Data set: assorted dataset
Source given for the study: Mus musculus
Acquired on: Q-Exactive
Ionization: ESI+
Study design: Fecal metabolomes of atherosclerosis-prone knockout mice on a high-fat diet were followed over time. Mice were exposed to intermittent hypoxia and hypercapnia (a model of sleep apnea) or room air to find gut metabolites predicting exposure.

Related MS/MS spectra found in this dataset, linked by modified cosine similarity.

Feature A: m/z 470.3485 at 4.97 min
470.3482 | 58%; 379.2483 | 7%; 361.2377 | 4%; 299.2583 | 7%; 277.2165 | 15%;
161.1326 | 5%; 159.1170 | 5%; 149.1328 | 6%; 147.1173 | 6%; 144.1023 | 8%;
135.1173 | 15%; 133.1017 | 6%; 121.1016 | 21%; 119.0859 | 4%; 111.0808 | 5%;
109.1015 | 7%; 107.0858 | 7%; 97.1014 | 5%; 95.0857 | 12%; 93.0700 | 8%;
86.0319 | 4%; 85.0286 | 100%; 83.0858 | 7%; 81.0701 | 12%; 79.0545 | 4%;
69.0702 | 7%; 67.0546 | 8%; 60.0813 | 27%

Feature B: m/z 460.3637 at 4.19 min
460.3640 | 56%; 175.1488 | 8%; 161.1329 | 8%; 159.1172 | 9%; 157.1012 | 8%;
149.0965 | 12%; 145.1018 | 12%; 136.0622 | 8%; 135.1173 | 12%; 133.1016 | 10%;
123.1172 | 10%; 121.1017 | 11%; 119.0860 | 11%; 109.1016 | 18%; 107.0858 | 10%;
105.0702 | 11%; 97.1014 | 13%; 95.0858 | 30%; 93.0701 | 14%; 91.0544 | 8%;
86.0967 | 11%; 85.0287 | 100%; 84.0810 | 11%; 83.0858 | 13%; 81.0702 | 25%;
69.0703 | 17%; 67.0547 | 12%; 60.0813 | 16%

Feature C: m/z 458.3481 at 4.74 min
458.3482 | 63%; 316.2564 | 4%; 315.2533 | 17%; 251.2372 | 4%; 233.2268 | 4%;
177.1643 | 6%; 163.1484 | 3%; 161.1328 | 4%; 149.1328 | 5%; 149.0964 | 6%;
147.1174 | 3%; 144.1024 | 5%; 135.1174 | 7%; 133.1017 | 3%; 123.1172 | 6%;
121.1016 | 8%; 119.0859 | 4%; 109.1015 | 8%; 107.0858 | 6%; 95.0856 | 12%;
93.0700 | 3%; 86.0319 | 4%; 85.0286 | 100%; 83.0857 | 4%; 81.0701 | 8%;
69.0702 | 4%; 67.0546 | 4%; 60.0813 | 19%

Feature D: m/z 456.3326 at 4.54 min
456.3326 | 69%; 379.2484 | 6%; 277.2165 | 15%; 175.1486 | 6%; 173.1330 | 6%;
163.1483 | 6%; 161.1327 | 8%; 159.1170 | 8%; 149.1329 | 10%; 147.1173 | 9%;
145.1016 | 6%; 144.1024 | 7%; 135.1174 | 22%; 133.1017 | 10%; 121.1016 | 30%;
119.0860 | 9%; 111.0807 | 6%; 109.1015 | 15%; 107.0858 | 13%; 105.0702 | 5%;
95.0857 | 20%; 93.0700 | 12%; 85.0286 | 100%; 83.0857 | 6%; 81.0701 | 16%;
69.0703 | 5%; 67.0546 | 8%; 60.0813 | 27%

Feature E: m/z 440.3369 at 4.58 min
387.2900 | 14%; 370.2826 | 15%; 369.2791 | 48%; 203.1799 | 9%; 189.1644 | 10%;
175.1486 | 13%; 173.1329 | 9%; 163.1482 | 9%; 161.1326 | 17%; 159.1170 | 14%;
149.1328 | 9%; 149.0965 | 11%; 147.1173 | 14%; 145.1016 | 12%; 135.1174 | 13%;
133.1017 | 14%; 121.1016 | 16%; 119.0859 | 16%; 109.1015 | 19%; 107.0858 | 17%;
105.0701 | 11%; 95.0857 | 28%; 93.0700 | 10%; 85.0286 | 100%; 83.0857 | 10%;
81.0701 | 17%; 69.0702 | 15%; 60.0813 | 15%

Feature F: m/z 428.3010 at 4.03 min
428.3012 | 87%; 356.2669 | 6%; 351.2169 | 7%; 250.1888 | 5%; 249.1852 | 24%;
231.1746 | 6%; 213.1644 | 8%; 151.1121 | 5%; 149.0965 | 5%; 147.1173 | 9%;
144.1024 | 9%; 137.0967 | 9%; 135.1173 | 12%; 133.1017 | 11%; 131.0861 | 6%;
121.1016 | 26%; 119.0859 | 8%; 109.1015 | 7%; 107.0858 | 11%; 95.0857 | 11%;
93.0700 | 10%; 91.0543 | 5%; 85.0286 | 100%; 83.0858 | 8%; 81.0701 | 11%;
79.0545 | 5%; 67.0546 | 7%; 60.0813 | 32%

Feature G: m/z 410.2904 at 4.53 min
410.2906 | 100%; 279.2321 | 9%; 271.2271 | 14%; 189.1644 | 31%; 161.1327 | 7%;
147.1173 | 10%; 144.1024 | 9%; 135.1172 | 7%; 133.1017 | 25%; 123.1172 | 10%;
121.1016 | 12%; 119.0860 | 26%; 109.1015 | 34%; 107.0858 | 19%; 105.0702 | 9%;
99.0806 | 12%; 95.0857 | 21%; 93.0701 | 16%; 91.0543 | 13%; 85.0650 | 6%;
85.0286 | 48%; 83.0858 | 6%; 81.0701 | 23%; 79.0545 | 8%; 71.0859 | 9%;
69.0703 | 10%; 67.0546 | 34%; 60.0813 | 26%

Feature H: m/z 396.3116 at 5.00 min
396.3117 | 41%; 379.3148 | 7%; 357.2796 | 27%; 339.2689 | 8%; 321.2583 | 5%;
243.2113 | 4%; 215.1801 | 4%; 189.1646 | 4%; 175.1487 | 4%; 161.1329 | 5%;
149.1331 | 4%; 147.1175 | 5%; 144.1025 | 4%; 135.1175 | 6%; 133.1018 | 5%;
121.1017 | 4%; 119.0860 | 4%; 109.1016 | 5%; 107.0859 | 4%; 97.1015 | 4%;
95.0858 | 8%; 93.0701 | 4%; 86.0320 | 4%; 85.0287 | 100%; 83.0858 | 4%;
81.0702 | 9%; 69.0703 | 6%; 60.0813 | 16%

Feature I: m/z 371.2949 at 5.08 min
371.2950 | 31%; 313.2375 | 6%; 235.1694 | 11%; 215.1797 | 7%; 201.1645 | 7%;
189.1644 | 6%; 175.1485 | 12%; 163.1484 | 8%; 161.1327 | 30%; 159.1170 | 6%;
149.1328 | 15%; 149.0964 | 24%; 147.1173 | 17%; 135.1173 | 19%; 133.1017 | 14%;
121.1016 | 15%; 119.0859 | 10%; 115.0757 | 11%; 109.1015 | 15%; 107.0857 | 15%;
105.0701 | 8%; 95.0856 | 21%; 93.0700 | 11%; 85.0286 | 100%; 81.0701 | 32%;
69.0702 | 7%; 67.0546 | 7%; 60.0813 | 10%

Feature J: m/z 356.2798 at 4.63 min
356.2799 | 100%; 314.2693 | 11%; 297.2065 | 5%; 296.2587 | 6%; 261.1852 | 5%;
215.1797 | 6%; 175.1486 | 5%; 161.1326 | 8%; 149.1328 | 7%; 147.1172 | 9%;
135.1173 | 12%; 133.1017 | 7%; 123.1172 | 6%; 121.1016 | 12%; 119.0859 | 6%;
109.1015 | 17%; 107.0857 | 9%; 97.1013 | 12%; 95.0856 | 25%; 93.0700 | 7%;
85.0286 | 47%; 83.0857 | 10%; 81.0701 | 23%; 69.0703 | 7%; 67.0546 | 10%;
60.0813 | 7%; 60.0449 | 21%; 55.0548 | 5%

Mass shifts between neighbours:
A - D: 14.0160 (+CH2)
D - F: 28.0315 (+C2H4)
C - D: 2.0155 (+H2)
D - I: 85.0377 (+H7NO4)
D - E: 15.9957 (+O)
B - D: 4.0311 (+H4)
D - J: 100.0528 (+C5H8O2)
D - H: 60.0210 (+C2H4O2)
D - G: 46.0421 (+C2H6O)

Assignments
D: acylcarnitine; CAR 18:2;O2; C25H45NO6; [M+H]+.
A: [M+H]+ of CAR 19:2;O2, C26H47NO6 (rule-based lipid annotation).
F: Lipid: CAR 16:2;O2 (C23H41NO6, [M+H]+).
C: acylcarnitine; CAR 18:1;O2; C25H47NO6; [M+H]+. Only the carbons, unsaturation and extra oxygens of the chain are known.
I: Likely formula C25H42O4 ([M+H-2H2O]+, ion C25H39O2+). Class: Steroids and steroid derivatives.
E: Fragments are those of a acylcarnitine. Mass fits CAR 18:2;O, C25H45NO5, as [M+H]+.
B: Fragments are those of a acylcarnitine. Mass fits CAR 18:0;O2, C25H49NO6, as [M+H]+. The places of the oxygens and of any double bond are not determined.
J: Lipid: CAR 13:1 (C20H37NO4, [M+H]+).
H: Composition C23H42NO4+; not identified further.
G: Level 3: CAR 16:3;O | C23H39NO5 | [M+H]+.
